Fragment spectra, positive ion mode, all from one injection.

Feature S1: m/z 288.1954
146.058 ... 3
175.062 ... 22 (C10H9NO2+•)
176.068 ... 4
188.070 ... 5 (C11H10NO2+)
189.075 ... 2
202.086 ... 2 (C12H12NO2+ loss of C6H14)
230.121 ... 1
286.181 ... 2
288.195 ... 100 (precursor)
Call: Composition C18H26NO2+; not identified further. Class: Quinolines and derivatives. Eluted at 9.8 min.

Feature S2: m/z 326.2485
158.061 ... 1 (C10H8NO+)
159.069 ... 13 (C10H9NO+•)
160.074 ... 4
172.076 ... 26 (C11H10NO+)
173.082 ... 8
174.083 ... 2
184.076 ... 5 (C12H10NO+)
185.080 ... 3
186.091 ... 2 (C12H12NO+)
198.093 ... 4
199.097 ... 2
212.103 ... 1
214.125 ... 1
226.128 ... 1
324.233 ... 14
326.250 ... 100 (precursor)
Call: C22H32NO+; most likely C22H31NO as [M+H]+. No structure assigned. Eluted at 8.3 min.
Possible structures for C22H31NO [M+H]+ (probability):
  2-[(E)-tridec-4-enyl]-1H-quinolin-4-one, CCCCCCCCC=CCCCc1cc(=O)c2ccccc2[nH]1 30%
  something else 70%

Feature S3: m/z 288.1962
146.060 ... 2 (C9H8NO+)
147.066 ... 2
175.063 ... 31 (C10H9NO2+•)
176.067 ... 4
186.057 ... 1
188.071 ... 4 (C11H10NO2+)
189.075 ... 2
288.196 ... 100 (precursor)
Call: Composition C18H26NO2+; not identified further. Eluted at 8.7 min.

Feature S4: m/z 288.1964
130.065 ... 1
146.060 ... 1
147.068 ... 2
175.063 ... 32 (C10H9NO2+•)
176.067 ... 5
188.070 ... 8 (C11H10NO2+)
189.075 ... 3
286.180 ... 2
288.196 ... 100 (precursor)
Call: Composition C18H26NO2+; not identified further. Eluted at 8.8 min.

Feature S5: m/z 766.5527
109.099 ... 5
111.116 ... 4 (C8H15+)
195.000 ... 5
226.951 ... 9
239.233 ... 4
265.252 ... 6 (C18H33O+)
310.927 ... 4
339.294 ... 4
340.289 ... 5
362.926 ... 4
430.912 ... 6
577.514 ... 100
578.516 ... 50 (C36H68NO4+)
579.526 ... 16
Call: Composition C40H81NO10P+; not identified further. Eluted at 14.1 min.

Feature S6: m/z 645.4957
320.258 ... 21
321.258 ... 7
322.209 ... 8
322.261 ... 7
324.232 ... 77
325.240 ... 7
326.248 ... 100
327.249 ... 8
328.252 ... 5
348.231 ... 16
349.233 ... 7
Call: Not annotated. Eluted at 8.4 min.

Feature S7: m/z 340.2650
118.063 ... 1
146.063 ... 1
158.062 ... 2
159.067 ... 15 (C10H9NO+•)
160.074 ... 3
172.076 ... 21 (C11H10NO+)
173.083 ... 5 (C11H11NO+•)
175.062 ... 1
184.077 ... 1
185.083 ... 2
186.093 ... 3
198.092 ... 1 (C13H12NO+)
199.102 ... 1
200.106 ... 1 (C13H14NO+)
214.123 ... 3 (C14H16NO+)
228.138 ... 2 (C15H18NO+)
242.155 ... 1 (C16H20NO+ loss of C7H14)
256.170 ... 3 (C17H22NO+ loss of C6H12)
270.183 ... 1
284.205 ... 1
296.198 ... 1
298.218 ... 1 (C20H28NO+ loss of C3H6)
338.251 ... 1
340.265 ... 100 (precursor)
Call: C23H34NO+; most likely C23H33NO as [M+H]+. No structure assigned. Eluted at 8.9 min.
Possible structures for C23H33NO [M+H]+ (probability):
  CCCCC=CCCCCCCCCc1cc(=O)c2ccccc2[nH]1 (in silico) 14%
  something else 86%

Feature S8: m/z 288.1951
147.065 ... 3
175.063 ... 28 (C10H9NO2+•)
176.068 ... 5
188.071 ... 10 (C11H10NO2+)
189.077 ... 7 (C11H11NO2+•)
202.082 ... 6
288.196 ... 100 (precursor)
Call: Composition C18H26NO2+; not identified further. Eluted at 10.3 min.

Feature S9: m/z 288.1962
130.064 ... 1
146.060 ... 1 (C9H8NO+)
147.067 ... 2
175.063 ... 25 (C10H9NO2+•)
176.068 ... 4
186.056 ... 1
188.071 ... 5 (C11H10NO2+)
189.075 ... 2
202.083 ... 1
286.179 ... 2
288.196 ... 100 (precursor)
Call: Composition C18H26NO2+; not identified further. Eluted at 8.2 min.

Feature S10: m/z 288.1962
146.058 ... 4
175.063 ... 25 (C10H9NO2+•)
176.067 ... 4
188.070 ... 7 (C11H10NO2+)
286.178 ... 7
288.196 ... 100 (precursor)
Call: Composition C18H26NO2+; not identified further. Eluted at 13.5 min.

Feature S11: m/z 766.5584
109.105 ... 5
163.146 ... 4
195.002 ... 4
239.236 ... 7 (C16H31O+)
265.256 ... 10
339.290 ... 9 (C21H39O3+)
340.298 ... 3
430.912 ... 4
577.518 ... 100 (C37H69O4+)
578.519 ... 51
579.528 ... 7
Call: Level 3: PG 34:1 | C40H77O10P | [M+NH4]+. Eluted at 13.6 min.

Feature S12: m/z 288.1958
146.059 ... 1 (C9H8NO+)
147.069 ... 3
172.080 ... 1
175.063 ... 27 (C10H9NO2+•)
176.066 ... 4
186.052 ... 1
188.070 ... 7 (C11H10NO2+)
189.077 ... 1
190.082 ... 2
200.106 ... 1 (C13H14NO+ loss of C5H12O)
202.094 ... 2
286.176 ... 2
288.195 ... 100 (precursor)
Call: Composition C18H26NO2+; not identified further. Class: Quinolines and derivatives. Eluted at 9.8 min.

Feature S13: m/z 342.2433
132.045 ... 2 (C8H6NO+)
158.058 ... 3
159.068 ... 17 (C10H9NO+•)
160.071 ... 2
162.054 ... 6 (C9H8NO2+)
172.076 ... 10 (C11H10NO+)
173.082 ... 4 (C11H11NO+•)
175.063 ... 4 (C10H9NO2+•)
184.076 ... 2 (C12H10NO+)
186.091 ... 3 (C12H12NO+)
188.072 ... 2
198.091 ... 2 (C13H12NO+)
200.106 ... 2 (C13H14NO+)
230.117 ... 2 (C14H16NO2+)
244.132 ... 1 (C15H18NO2+ loss of C7H14)
254.152 ... 3 (C17H20NO+ loss of C5H12O)
258.151 ... 2
324.231 ... 4 (C22H30NO+ loss of H2O)
342.243 ... 100 (precursor)
Call: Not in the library, but it fragments like a known compound (CCCCCC=CCc1c(C)c(O)c2ccccc2[n+]1[O-]) offset by +56.0626 = +C4H8. So [M+H]+ of C22H31NO2. Treat the relationship as a lead only. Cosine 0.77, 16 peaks. Eluted at 8.3 min.

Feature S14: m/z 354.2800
159.068 ... 7 (C10H9NO+•)
160.073 ... 1
172.076 ... 15 (C11H10NO+)
173.081 ... 3
186.091 ... 2 (C12H12NO+)
198.091 ... 1 (C13H12NO+)
214.122 ... 1
228.139 ... 1 (C15H18NO+)
256.171 ... 1
270.185 ... 1
352.265 ... 2
354.280 ... 100 (precursor)
Call: C24H36NO+; most likely C24H35NO as [M+H]+. No structure assigned. Class: Quinolines and derivatives. Eluted at 9.3 min.
Possible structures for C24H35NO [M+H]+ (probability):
  CCCCCCCCC=CCCCCCc1cc(=O)c2ccccc2[nH]1 (in silico) 12%
  something else 88%

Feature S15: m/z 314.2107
146.057 ... 8
174.056 ... 11 (C10H8NO2+)
175.063 ... 27 (C10H9NO2+•)
176.067 ... 7
186.051 ... 10
188.069 ... 16 (C11H10NO2+)
202.087 ... 6 (C12H12NO2+)
314.212 ... 100 (precursor)
Call: C20H28NO2+; most likely C20H27NO2 as [M+H]+. No structure assigned. Eluted at 9.4 min.
Possible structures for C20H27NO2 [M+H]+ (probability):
  CCCCCCCCC=CCc1[nH]c2ccccc2c(=O)c1O (in silico) 15%
  1-hydroxy-2-[(Z)-undec-4-enyl]quinolin-4-one, CCCCCCC=CCCCc1cc(=O)c2ccccc2n1O 8%
  something else 77%

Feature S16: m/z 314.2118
146.061 ... 9 (C9H8NO+)
147.063 ... 5
172.078 ... 4
174.056 ... 6 (C10H8NO2+)
175.063 ... 34 (C10H9NO2+•)
176.070 ... 5 (C10H10NO2+)
186.055 ... 4 (C11H8NO2+)
188.071 ... 16 (C11H10NO2+)
189.078 ... 9 (C11H11NO2+•)
202.086 ... 4 (C12H12NO2+)
312.197 ... 3
312.231 ... 4
314.211 ... 100 (precursor)
Call: C20H28NO2+; most likely C20H27NO2 as [M+H]+. No structure assigned. Eluted at 8.3 min.
Possible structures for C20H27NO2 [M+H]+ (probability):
  1-hydroxy-2-[(Z)-undec-4-enyl]quinolin-4-one, CCCCCCC=CCCCc1cc(=O)c2ccccc2n1O 22%
  CCCCCCC=CCCCc1[nH]c2ccccc2c(=O)c1O (in silico) 3%
  something else 75%

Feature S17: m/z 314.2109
130.070 ... 4
146.058 ... 11
147.065 ... 6
174.055 ... 11 (C10H8NO2+)
175.063 ... 21 (C10H9NO2+•)
186.054 ... 5 (C11H8NO2+)
188.071 ... 10 (C11H10NO2+)
189.077 ... 8 (C11H11NO2+•)
202.089 ... 11
314.212 ... 100 (precursor)
Call: C20H28NO2+; most likely C20H27NO2 as [M+H]+. No structure assigned. Eluted at 8.9 min.
Possible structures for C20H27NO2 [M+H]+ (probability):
  CCCCCCCCC=CCc1[nH]c2ccccc2c(=O)c1O (in silico) 15%
  1-hydroxy-2-[(Z)-undec-4-enyl]quinolin-4-one, CCCCCCC=CCCCc1cc(=O)c2ccccc2n1O 8%
  something else 77%

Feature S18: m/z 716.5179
95.088 ... 5
109.101 ... 4
164.013 ... 4
174.954 ... 3
219.212 ... 4
237.214 ... 8
265.251 ... 8 (C18H33O+)
280.262 ... 8 (C18H34NO+)
339.278 ... 3
575.503 ... 100 (C37H67O4+)
576.498 ... 44 (C36H66NO4+)
577.505 ... 7
582.871 ... 4
712.484 ... 3
716.513 ... 26 (precursor)
Call: C39H75NO8P+; most likely C39H74NO8P as [M+H]+. No structure assigned. Eluted at 16.0 min.

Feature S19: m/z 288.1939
146.059 ... 4 (C9H8NO+)
147.068 ... 5 (C9H9NO+•)
175.062 ... 35 (C10H9NO2+•)
176.067 ... 5
188.069 ... 5 (C11H10NO2+)
189.077 ... 4 (C11H11NO2+•)
202.082 ... 3
286.181 ... 6
288.195 ... 100 (precursor)
Call: Composition C18H26NO2+; not identified further. Eluted at 10.3 min.

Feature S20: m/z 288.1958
175.064 ... 19 (C10H9NO2+•)
188.069 ... 5
288.196 ... 100 (precursor)
Call: Composition C18H26NO2+; not identified further. Eluted at 10.8 min.

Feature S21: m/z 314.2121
146.062 ... 5
159.067 ... 5 (C10H9NO+•)
172.075 ... 3 (C11H10NO+)
174.056 ... 7
175.064 ... 29 (C10H9NO2+•)
176.064 ... 6
188.069 ... 12 (C11H10NO2+)
189.079 ... 8 (C11H11NO2+•)
200.072 ... 3 (C12H10NO2+)
202.083 ... 5
312.196 ... 3
312.233 ... 4
314.211 ... 100 (precursor)
Call: C20H28NO2+; most likely C20H27NO2 as [M+H]+. No structure assigned. Eluted at 8.4 min.
Possible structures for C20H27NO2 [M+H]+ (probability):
  1-hydroxy-2-[(Z)-undec-4-enyl]quinolin-4-one, CCCCCCC=CCCCc1cc(=O)c2ccccc2n1O 22%
  CCCCCCC=CCCCc1[nH]c2ccccc2c(=O)c1O (in silico) 3%
  something else 75%

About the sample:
Listed for the study as a whole: Pseudomonas, Stenotrophomonas, Achromobacter
MS platform: maXis
Run details: health: cystic fibrosis lung isolate; material: bacterial culture
Data set: MicrobialIsolates CFlungs
MassIVE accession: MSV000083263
